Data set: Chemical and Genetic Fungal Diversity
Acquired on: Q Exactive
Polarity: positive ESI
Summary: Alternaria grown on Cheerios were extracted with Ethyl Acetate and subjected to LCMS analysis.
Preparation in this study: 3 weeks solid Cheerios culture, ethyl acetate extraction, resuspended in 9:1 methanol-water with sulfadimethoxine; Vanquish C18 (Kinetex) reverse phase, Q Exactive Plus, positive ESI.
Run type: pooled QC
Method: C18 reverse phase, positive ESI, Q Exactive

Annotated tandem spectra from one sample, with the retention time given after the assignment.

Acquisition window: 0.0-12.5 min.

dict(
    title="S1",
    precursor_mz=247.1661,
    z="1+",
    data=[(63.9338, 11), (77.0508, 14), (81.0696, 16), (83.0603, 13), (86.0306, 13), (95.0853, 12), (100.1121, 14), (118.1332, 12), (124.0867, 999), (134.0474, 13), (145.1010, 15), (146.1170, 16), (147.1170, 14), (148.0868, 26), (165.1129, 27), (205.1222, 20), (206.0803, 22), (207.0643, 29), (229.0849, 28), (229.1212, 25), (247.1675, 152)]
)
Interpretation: Composition C12H19N6+; not identified further. Estimated probability 0.92. Eluted at 7.3 min.

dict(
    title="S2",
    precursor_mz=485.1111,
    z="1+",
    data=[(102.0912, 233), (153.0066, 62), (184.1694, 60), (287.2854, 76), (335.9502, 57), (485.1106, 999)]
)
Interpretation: Composition C23H21F3N2NaO3S+; not identified further. This ion alone may not settle the call. Estimated probability 0.93. Eluted at 7.8 min.

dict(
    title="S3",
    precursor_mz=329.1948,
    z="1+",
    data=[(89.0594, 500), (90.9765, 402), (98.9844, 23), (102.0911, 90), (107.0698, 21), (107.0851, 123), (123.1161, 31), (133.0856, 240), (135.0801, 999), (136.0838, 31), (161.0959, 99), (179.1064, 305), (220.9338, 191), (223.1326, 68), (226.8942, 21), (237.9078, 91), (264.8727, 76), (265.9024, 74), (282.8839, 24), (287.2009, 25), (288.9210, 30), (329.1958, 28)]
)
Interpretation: Main product ions: 179.1064 C11H15O2+, 161.0959 C11H13O+, 135.0801 C9H11O+, 133.0856 C6H13O3+, 107.0851 C8H11+, 89.0594 C4H9O2+. C17H29O6+; most likely C17H28O6 as [M+H]+. No structure assigned. Class: Phenol ethers. Estimated probability 0.97. Eluted at 4.5 min.
Structure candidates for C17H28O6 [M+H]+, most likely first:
  Cc1ccc(OCCOCCOCCOCCOCCO)cc1 0.49
  not listed 0.51

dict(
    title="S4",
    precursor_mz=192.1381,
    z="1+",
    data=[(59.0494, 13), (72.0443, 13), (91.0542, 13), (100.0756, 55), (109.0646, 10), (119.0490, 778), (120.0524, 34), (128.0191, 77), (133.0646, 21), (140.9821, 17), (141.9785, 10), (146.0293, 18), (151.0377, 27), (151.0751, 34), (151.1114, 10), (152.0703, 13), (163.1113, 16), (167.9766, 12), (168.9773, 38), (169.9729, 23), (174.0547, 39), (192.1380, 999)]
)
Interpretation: Assigned ions: 119.0490 C8H7O+, 100.0756 C5H10NO+. Composition C12H18NO+; not identified further. Class: Benzene and substituted derivatives. Estimated probability 1.00. Eluted at 4.7 min.

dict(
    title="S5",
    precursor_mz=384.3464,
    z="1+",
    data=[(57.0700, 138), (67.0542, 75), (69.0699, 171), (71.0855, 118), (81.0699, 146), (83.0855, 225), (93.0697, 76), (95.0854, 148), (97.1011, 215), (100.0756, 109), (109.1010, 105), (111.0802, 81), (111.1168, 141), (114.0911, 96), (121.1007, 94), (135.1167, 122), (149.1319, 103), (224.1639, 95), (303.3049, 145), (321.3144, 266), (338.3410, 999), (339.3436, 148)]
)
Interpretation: Peaks explained: 338.3410 C22H44NO+, 321.3144 C22H41O+, 97.1011 C7H13+, 83.0855 C6H11+. C23H46NO3+; most likely C23H45NO3 as [M+H]+. No structure assigned. Estimated probability 0.95. Eluted at 8.5 min.
Structure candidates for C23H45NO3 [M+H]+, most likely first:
  23-amino-23-oxotricosanoic acid, NC(=O)CCCCCCCCCCCCCCCCCCCCCC(=O)O 0.14
  not listed 0.86

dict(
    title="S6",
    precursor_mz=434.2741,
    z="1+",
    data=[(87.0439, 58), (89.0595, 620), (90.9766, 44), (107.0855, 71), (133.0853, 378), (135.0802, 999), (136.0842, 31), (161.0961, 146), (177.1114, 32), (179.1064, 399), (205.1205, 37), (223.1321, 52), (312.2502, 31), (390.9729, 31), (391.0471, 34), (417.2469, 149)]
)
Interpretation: Fragment formulas: 179.1064 C11H15O2+, 135.0802 C9H11O+, 133.0853 C6H13O3+, 89.0595 C4H9O2+. C21H40NO8+; most likely C21H36O8 as [M+NH4]+. No structure assigned. Estimated probability 0.93. Eluted at 4.6 min.

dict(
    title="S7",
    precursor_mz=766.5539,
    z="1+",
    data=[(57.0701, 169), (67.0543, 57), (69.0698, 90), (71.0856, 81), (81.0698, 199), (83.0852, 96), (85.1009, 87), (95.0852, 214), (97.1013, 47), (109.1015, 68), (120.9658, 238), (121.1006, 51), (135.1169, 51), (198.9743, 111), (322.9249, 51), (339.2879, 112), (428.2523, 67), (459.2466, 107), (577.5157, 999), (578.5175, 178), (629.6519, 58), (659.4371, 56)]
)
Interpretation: Level 3: PG 34:1 | C40H77O10P | [M+NH4]+. Only the total of carbons and double bonds is known. Eluted at 8.4 min.
